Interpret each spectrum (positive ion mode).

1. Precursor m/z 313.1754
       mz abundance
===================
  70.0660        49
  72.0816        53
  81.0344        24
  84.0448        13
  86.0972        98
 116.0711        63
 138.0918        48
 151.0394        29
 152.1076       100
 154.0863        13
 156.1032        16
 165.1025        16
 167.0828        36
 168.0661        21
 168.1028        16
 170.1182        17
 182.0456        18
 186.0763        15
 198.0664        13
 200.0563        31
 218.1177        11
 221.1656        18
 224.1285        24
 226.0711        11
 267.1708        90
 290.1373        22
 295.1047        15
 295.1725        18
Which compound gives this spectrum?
C15H25N2O5+; most likely C15H24N2O5 as [M+H]+. No structure assigned. (p = 0.84). RT = 485 s.
Assigned peaks: 70.0660 C4H8N+; 72.0816 C4H10N+; 81.0344 C5H5O+; 84.0448 C4H6NO+; 86.0972 C5H12N+; 116.0711 C5H10NO2+; 138.0918 C8H12NO+; 151.0394 C8H7O3+; 152.1076 C9H14NO+; 154.0863 C8H12NO2+; 156.1032 C8H14NO2+; 165.1025 C9H13N2O+; 167.0828 C8H11N2O2+; 168.0661 C8H10NO3+; 168.1028 C9H14NO2+; 170.1182 C9H16NO2+; 182.0456 C8H8NO4+; 186.0763 C8H12NO4+; 200.0563 C8H10NO5+; 218.1177 C13H16NO2+ (C2H9NO3 lost); 221.1656 C13H21N2O+ (C2H4O4 lost); 224.1285 C12H18NO3+ (C3H7NO2 lost); 226.0711 C10H12NO5+ (C5H13N lost); 267.1708 C14H23N2O3+ (CH2O2 lost)

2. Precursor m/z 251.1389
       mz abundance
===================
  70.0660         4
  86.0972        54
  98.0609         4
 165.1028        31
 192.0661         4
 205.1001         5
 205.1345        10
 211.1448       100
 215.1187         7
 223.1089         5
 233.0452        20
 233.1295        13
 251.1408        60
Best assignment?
Ion formula C13H19N2O3+; adduct and structure open. (p = 1.00). RT = 486 s.
Assigned peaks: 70.0660 C4H8N+; 86.0972 C5H12N+; 98.0609 C5H8NO+; 165.1028 C9H13N2O+ (C4H6O2 lost); 192.0661 C10H10NO3+ (C3H9N lost); 205.1345 C12H17N2O+ (CH2O2 lost); 215.1187 C13H15N2O+ (2 H2O lost); 223.1089 C11H15N2O3+ (C2H4 lost); 233.1295 C13H17N2O2+ (H2O lost); 251.1408 C13H19N2O3+ precursor

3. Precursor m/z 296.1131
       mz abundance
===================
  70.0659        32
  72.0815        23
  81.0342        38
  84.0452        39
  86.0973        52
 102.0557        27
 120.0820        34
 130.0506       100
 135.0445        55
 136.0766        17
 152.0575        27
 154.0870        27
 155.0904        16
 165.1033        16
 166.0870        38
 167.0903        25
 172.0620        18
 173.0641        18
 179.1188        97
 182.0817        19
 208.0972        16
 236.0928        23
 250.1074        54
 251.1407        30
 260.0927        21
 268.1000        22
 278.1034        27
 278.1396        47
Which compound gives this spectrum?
C14H18NO6+; most likely C14H17NO6 as [M+H]+. No structure assigned. Likely class: Carboxylic acids and derivatives. (p = 0.96). RT = 487 s.
Assigned peaks: 70.0659 C4H8N+; 72.0815 C4H10N+; 81.0342 C5H5O+; 84.0452 C4H6NO+; 86.0973 C5H12N+; 102.0557 C4H8NO2+; 120.0820 C8H10N+; 130.0506 C5H8NO3+; 135.0445 C8H7O2+; 136.0766 C8H10NO+; 154.0870 C8H12NO2+; 166.0870 C9H12NO2+; 172.0620 C7H10NO4+; 182.0817 C9H12NO3+; 208.0972 C11H14NO3+ (C3H4O3 lost); 236.0928 C12H14NO4+ (C2H4O2 lost); 260.0927 C14H14NO4+ (2 H2O lost); 278.1034 C14H16NO5+ (H2O lost)

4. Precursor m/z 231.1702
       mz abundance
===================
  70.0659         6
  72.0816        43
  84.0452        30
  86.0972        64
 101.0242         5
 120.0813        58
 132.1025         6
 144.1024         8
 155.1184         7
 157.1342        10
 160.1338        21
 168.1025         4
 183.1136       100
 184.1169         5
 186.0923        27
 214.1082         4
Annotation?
C11H23N2O3+; most likely C11H22N2O3 as [M+H]+. No structure assigned. Likely class: Carboxylic acids and derivatives. (p = 0.99). RT = 487 s.
Assigned peaks: 70.0659 C4H8N+; 72.0816 C4H10N+; 84.0452 C4H6NO+; 86.0972 C5H12N+; 101.0242 C4H5O3+; 120.0813 C8H10N+; 132.1025 C6H14NO2+ (C5H9NO lost); 144.1024 C7H14NO2+ (C4H9NO lost); 155.1184 C8H15N2O+ (C3H8O2 lost); 157.1342 C8H17N2O+ (C3H6O2 lost); 160.1338 C8H18NO2+ (C3H5NO lost); 168.1025 C9H14NO2+ (C2H9NO lost); 183.1136 C9H15N2O2+ (C2H8O lost)

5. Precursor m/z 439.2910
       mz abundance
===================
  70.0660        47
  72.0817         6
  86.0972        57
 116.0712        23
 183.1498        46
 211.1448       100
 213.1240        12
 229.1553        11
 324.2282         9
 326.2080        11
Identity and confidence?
C22H39N4O5+; most likely C22H38N4O5 as [M+H]+. No structure assigned. Likely class: Polypeptides. (p = 0.95). RT = 488 s.
Possible structures for C22H38N4O5 [M+H]+ (probability): 0.07 CC(C)CC(N)C(=O)N1CCCC1C(=O)NC(CC(C)C)C(=O)N1CCCC1C(=O)O (in silico); 0.04 CCC(C)C(N)C(=O)N1CCCC1C(=O)NC(CC(C)C)C(=O)N1CCCC1C(=O)O (in silico); 0.03 CCC(C)C(NC(=O)C1CCCN1C(=O)C(N)CC(C)C)C(=O)N1CCCC1C(=O)O (in silico); 0.86 other
Assigned peaks: 70.0660 C4H8N+; 72.0817 C4H10N+; 86.0972 C5H12N+; 116.0712 C5H10NO2+; 183.1498 C10H19N2O+; 211.1448 C11H19N2O2+; 213.1240 C10H17N2O3+; 229.1553 C11H21N2O3+; 326.2080 C16H28N3O4+

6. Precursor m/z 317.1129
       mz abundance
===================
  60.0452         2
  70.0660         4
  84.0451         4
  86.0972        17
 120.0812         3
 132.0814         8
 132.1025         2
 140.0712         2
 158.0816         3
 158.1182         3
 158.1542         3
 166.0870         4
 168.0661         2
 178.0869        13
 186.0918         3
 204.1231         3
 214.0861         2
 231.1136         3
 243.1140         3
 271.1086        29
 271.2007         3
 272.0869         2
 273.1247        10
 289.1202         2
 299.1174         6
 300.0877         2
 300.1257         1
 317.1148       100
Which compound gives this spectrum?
Tentative composition C16H17N2O5+. (p = 0.82). RT = 488 s.
Assigned peaks: 60.0452 C2H6NO+; 70.0660 C4H8N+; 84.0451 C4H6NO+; 120.0812 C8H10N+; 132.0814 C9H10N+; 140.0712 C7H10NO2+; 158.0816 C7H12NO3+; 166.0870 C9H12NO2+; 168.0661 C8H10NO3+; 178.0869 C10H12NO2+; 186.0918 C12H12NO+; 231.1136 C13H15N2O2+ (C3H2O3 lost); 243.1140 C14H15N2O2+ (C2H2O3 lost); 271.1086 C15H15N2O3+ (CH2O2 lost); 273.1247 C15H17N2O3+ (CO2 lost); 289.1202 C15H17N2O4+ (CO lost); 300.0877 C16H14NO5+ (NH3 lost); 317.1148 C16H17N2O5+ precursor

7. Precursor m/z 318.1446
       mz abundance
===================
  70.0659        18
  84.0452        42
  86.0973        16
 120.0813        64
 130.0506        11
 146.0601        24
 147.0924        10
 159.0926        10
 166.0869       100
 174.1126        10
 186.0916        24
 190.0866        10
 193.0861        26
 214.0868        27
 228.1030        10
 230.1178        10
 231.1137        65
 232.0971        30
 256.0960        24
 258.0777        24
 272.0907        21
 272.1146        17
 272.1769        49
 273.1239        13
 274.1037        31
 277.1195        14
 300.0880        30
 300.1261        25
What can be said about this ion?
Tentative composition C16H20N3O4+. (p = 0.82). RT = 489 s.
Assigned peaks: 70.0659 C4H8N+; 84.0452 C4H6NO+; 86.0973 C5H12N+; 120.0813 C8H10N+; 130.0506 C5H8NO3+; 146.0601 C9H8NO+; 147.0924 C9H11N2+; 159.0926 C10H11N2+; 166.0869 C9H12NO2+; 174.1126 C8H16NO3+; 186.0916 C12H12NO+; 190.0866 C11H12NO2+; 193.0861 C11H13O3+; 214.0868 C13H12NO2+; 228.1030 C14H14NO2+ (C2H6N2O2 lost); 230.1178 C14H16NO2+ (C2H4N2O2 lost); 231.1137 C13H15N2O2+ (C3H5NO2 lost); 232.0971 C13H14NO3+ (C3H6N2O lost); 258.0777 C14H12NO4+ (C2H8N2 lost); 273.1239 C15H17N2O3+ (CH3NO lost); 277.1195 C14H17N2O4+ (C2H3N lost)

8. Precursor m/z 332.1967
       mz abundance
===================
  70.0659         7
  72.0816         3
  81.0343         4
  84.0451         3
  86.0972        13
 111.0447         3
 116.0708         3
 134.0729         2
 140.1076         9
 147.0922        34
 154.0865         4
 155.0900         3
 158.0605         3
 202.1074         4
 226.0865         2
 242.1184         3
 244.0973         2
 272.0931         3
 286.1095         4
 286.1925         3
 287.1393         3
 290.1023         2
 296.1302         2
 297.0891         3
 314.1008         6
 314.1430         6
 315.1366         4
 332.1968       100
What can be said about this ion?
Ion formula C18H26N3O3+; adduct and structure open. This ion alone may not settle the call. (p = 0.96). RT = 489 s.
Assigned peaks: 70.0659 C4H8N+; 72.0816 C4H10N+; 81.0343 C5H5O+; 84.0451 C4H6NO+; 86.0972 C5H12N+; 111.0447 C6H7O2+; 116.0708 C5H10NO2+; 140.1076 C8H14NO+; 147.0922 C9H11N2+; 154.0865 C8H12NO2+; 158.0605 C10H8NO+; 242.1184 C15H16NO2+ (C3H10N2O lost); 244.0973 C14H14NO3+ (C4H12N2 lost); 286.1925 C17H24N3O+ (CH2O2 lost); 287.1393 C16H19N2O3+ (C2H7N lost); 332.1968 C18H26N3O3+ precursor

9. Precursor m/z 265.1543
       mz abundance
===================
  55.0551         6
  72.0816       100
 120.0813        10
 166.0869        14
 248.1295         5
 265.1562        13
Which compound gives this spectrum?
Level 2: Valylphenylalanine | C14H20N2O3 | [M+H]+ | N(=C(O)C(N)C(C)C)C(Cc1ccccc1)C(=O)O. Class: Organic acids and derivatives / Carboxylic acids and derivatives. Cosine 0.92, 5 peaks. RT = 490 s.
Assigned peaks: 55.0551 C4H7+; 72.0816 C4H10N+ (piece *C(N)C(C)C); 120.0813 C8H10N+ phenylalanine immonium; 166.0869 C9H12NO2+ (C5H9NO lost); 265.1562 C14H21N2O3+ precursor

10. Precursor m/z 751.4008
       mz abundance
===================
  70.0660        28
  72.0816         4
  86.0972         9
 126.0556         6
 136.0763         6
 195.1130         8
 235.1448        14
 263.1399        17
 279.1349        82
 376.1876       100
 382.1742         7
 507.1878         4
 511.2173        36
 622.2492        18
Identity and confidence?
C39H55N6O9+; most likely C39H54N6O9 as [M+H]+. No structure assigned. Likely class: Polypeptides. (p = 0.92). RT = 490 s.
Possible structures for C39H54N6O9 [M+H]+ (probability): 0.07 CCC(C)C(NC(=O)C(NC(=O)C(N)Cc1ccc(O)cc1)C(C)C)C(=O)N1CCCC1C(=O)N1CCCC1C(=O)NC(Cc1ccc(O)cc1)C(=O)O (in silico); 0.06 CC(C)CC(NC(=O)C(NC(=O)C(N)Cc1ccc(O)cc1)C(C)C)C(=O)N1CCCC1C(=O)N1CCCC1C(=O)NC(Cc1ccc(O)cc1)C(=O)O (in silico); 0.87 other
Assigned peaks: 70.0660 C4H8N+; 72.0816 C4H10N+; 86.0972 C5H12N+; 126.0556 C6H8NO2+; 136.0763 C8H10NO+; 195.1130 C10H15N2O2+; 235.1448 C13H19N2O2+; 263.1399 C14H19N2O3+; 279.1349 C14H19N2O4+; 376.1876 C19H26N3O5+; 382.1742 C16H24N5O6+; 511.2173 C21H31N6O9+

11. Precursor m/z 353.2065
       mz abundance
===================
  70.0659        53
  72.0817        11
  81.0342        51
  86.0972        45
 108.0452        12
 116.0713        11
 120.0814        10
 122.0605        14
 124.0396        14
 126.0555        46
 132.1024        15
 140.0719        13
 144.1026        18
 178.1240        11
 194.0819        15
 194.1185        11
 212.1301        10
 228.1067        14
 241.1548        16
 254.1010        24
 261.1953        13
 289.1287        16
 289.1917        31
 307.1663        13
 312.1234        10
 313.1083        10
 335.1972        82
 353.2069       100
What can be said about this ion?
C18H29N2O5+; most likely C18H28N2O5 as [M+H]+. No structure assigned. (p = 0.85). RT = 490 s.
Assigned peaks: 70.0659 C4H8N+; 72.0817 C4H10N+; 81.0342 C5H5O+; 86.0972 C5H12N+; 108.0452 C6H6NO+; 116.0713 C5H10NO2+; 120.0814 C8H10N+; 122.0605 C7H8NO+; 124.0396 C6H6NO2+; 126.0555 C6H8NO2+; 132.1024 C6H14NO2+; 140.0719 C7H10NO2+; 144.1026 C7H14NO2+; 178.1240 C11H16NO+; 194.0819 C10H12NO3+; 194.1185 C11H16NO2+; 241.1548 C12H21N2O3+; 289.1917 C17H25N2O2+ (CH2O2 + H2O lost); 307.1663 C16H23N2O4+ (C2H6O lost); 335.1972 C18H27N2O4+ (H2O lost); 353.2069 C18H29N2O5+ precursor

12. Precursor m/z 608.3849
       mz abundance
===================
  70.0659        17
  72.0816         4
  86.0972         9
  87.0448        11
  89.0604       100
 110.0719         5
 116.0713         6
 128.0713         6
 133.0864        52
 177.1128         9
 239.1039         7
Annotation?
HO-PEG13-OH, OCCOCCOCCOCCOCCOCCOCCOCCOCCOCCOCCOCCOCCO; C26H54O14, [M+NH4]+. No standard was run. Likely class: Organooxygen compounds. (p = 0.93). RT = 490 s.
Possible structures for C26H54O14 [M+NH4]+ (probability): 0.93 HO-PEG13-OH, OCCOCCOCCOCCOCCOCCOCCOCCOCCOCCOCCOCCOCCO; 0.07 other
Assigned peaks: 87.0448 C4H7O2+; 89.0604 C4H9O2+ (piece *CCOCCO); 133.0864 C6H13O3+ (piece *CCOCCOCCO); 177.1128 C8H17O4+ (piece *CCOCCOCCOCCO)

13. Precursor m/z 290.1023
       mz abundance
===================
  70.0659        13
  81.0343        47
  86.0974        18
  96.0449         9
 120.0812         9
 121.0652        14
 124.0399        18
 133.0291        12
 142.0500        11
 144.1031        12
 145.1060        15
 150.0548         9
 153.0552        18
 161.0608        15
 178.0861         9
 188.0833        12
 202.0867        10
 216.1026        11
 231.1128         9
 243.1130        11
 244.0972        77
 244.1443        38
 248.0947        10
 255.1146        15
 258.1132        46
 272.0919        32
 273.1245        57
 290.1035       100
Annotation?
C15H16NO5+; most likely C15H15NO5 as [M+H]+. No structure assigned. (p = 0.92). RT = 491 s.
Assigned peaks: 70.0659 C4H8N+; 81.0343 C5H5O+; 96.0449 C5H6NO+; 120.0812 C8H10N+; 121.0652 C8H9O+; 124.0399 C6H6NO2+; 133.0291 C8H5O2+; 142.0500 C6H8NO3+; 150.0548 C8H8NO2+; 153.0552 C8H9O3+; 161.0608 C10H9O2+; 178.0861 C10H12NO2+; 188.0833 C12H12O2+•; 202.0867 C12H12NO2+ (C3H4O3 lost); 216.1026 C13H14NO2+ (C2H2O3 lost); 244.0972 C14H14NO3+ (CH2O2 lost); 290.1035 C15H16NO5+ precursor

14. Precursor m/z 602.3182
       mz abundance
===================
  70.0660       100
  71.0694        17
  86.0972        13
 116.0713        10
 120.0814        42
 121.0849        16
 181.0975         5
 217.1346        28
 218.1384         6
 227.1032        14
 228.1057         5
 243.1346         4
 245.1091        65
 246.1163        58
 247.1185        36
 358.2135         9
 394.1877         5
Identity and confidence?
C30H44N5O8+; most likely C30H43N5O8 as [M+H]+. No structure assigned. Likely class: Polypeptides. (p = 1.00). RT = 491 s.
Assigned peaks: 70.0660 C4H8N+; 86.0972 C5H12N+; 116.0713 C5H10NO2+; 120.0814 C8H10N+; 181.0975 C9H13N2O2+; 217.1346 C13H17N2O+; 227.1032 C10H15N2O4+; 243.1346 C11H19N2O4+; 245.1091 C17H13N2+; 246.1163 C17H14N2+•; 247.1185 C11H19O6+; 358.2135 C20H28N3O3+

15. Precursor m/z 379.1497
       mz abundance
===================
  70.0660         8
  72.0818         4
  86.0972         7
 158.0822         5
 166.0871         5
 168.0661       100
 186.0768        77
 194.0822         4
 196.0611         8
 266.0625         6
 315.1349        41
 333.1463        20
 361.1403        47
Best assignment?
C18H23N2O7+; most likely C18H22N2O7 as [M+H]+. No structure assigned. Likely class: Carboxylic acids and derivatives. (p = 0.97). RT = 492 s.
Assigned peaks: 70.0660 C4H8N+; 72.0818 C4H10N+; 86.0972 C5H12N+; 158.0822 C7H12NO3+; 166.0871 C9H12NO2+; 168.0661 C8H10NO3+; 186.0768 C8H12NO4+; 194.0822 C10H12NO3+; 196.0611 C9H10NO4+; 315.1349 C17H19N2O4+ (CH2O2 + H2O lost); 333.1463 C17H21N2O5+ (CH2O2 lost); 361.1403 C18H21N2O6+ (H2O lost)

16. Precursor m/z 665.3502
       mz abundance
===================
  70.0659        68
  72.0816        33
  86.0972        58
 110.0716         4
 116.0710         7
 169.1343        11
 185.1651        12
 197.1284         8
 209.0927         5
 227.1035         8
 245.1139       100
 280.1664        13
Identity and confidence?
C31H49N6O10+; most likely C31H48N6O10 as [M+H]+. No structure assigned. (p = 0.97). RT = 492 s.
Assigned peaks: 70.0659 C4H8N+; 72.0816 C4H10N+; 86.0972 C5H12N+; 110.0716 C5H8N3+; 116.0710 C5H10NO2+; 169.1343 C9H17N2O+; 185.1651 C10H21N2O+; 209.0927 C10H13N2O3+; 227.1035 C10H15N2O4+; 245.1139 C10H17N2O5+; 280.1664 C14H22N3O3+

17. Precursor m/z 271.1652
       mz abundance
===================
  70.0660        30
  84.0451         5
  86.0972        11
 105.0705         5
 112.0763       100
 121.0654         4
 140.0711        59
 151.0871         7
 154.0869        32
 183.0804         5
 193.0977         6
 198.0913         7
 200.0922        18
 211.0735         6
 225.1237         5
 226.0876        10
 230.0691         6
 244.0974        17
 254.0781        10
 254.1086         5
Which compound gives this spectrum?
C13H23N2O4+; most likely C13H22N2O4 as [M+H]+. No structure assigned. Likely class: Carboxylic acids and derivatives. (p = 0.99). RT = 492 s.
Assigned peaks: 70.0660 C4H8N+; 84.0451 C4H6NO+; 86.0972 C5H12N+; 105.0705 C8H9+; 112.0763 C6H10NO+; 121.0654 C8H9O+; 140.0711 C7H10NO2+; 151.0871 C8H11N2O+; 154.0869 C8H12NO2+; 193.0977 C10H13N2O2+ (C3H10O2 lost); 200.0922 C9H14NO4+ (C4H9N lost); 225.1237 C11H17N2O3+ (C2H6O lost)

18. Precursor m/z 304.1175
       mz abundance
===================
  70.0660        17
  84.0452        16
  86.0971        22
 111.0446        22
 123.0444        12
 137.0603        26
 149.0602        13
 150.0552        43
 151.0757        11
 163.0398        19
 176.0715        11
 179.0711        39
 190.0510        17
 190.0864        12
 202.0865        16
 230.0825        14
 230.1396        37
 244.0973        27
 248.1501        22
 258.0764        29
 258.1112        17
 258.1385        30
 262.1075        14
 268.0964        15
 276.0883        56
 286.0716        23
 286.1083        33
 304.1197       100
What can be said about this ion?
Ion formula C16H18NO5+; adduct and structure open. (p = 1.00). RT = 492 s.
Assigned peaks: 70.0660 C4H8N+; 84.0452 C4H6NO+; 86.0971 C5H12N+; 111.0446 C6H7O2+; 123.0444 C7H7O2+; 137.0603 C8H9O2+; 149.0602 C9H9O2+; 150.0552 C8H8NO2+; 151.0757 C9H11O2+; 163.0398 C9H7O3+; 176.0715 C10H10NO2+; 179.0711 C10H11O3+; 190.0510 C10H8NO3+; 190.0864 C11H12NO2+; 202.0865 C12H12NO2+; 230.0825 C13H12NO3+ (C3H6O2 lost); 244.0973 C14H14NO3+ (C2H4O2 lost); 258.0764 C14H12NO4+ (C2H6O lost); 276.0883 C14H14NO5+ (C2H4 lost); 286.1083 C16H16NO4+ (H2O lost); 304.1197 C16H18NO5+ precursor

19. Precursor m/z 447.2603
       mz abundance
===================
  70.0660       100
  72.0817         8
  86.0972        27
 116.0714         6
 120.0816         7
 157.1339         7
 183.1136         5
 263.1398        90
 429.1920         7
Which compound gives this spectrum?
C23H35N4O5+; most likely C23H34N4O5 as [M+H]+. No structure assigned. Likely class: Polypeptides. (p = 0.97). RT = 492 s.
Assigned peaks: 70.0660 C4H8N+; 72.0817 C4H10N+; 86.0972 C5H12N+; 116.0714 C5H10NO2+; 120.0816 C8H10N+; 157.1339 C8H17N2O+; 183.1136 C9H15N2O2+; 263.1398 C14H19N2O3+

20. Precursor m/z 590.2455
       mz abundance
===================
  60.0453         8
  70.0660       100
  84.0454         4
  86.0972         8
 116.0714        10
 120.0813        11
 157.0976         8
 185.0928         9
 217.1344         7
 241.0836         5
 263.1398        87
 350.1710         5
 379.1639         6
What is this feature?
C27H36N5O10+; most likely C27H35N5O10 as [M+H]+. No structure assigned. (p = 0.91). RT = 494 s.
Possible structures for C27H35N5O10 [M+H]+ (probability): 0.10 O=C(O)CCC(NC(=O)C1CCC(=O)N1)C(=O)NC(CO)C(=O)N1CCCC1C(=O)NC(Cc1ccccc1)C(=O)O (in silico); 0.90 other
Assigned peaks: 60.0453 C2H6NO+; 70.0660 C4H8N+; 84.0454 C4H6NO+; 86.0972 C5H12N+; 116.0714 C5H10NO2+; 120.0813 C8H10N+; 157.0976 C7H13N2O2+; 185.0928 C8H13N2O3+; 217.1344 C13H17N2O+; 241.0836 C10H13N2O5+; 263.1398 C14H19N2O3+; 379.1639 C17H23N4O6+

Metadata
Source given for the study: cereal vinegar sediment (food)
Acquired on: Q Exactive HF-X
Study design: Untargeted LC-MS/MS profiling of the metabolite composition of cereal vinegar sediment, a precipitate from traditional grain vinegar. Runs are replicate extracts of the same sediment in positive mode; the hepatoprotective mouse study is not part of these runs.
Run details: extract: 80% methanol; method: positive mode, HSS T3, Q Exactive HF-X; material: cereal vinegar sediment
Title: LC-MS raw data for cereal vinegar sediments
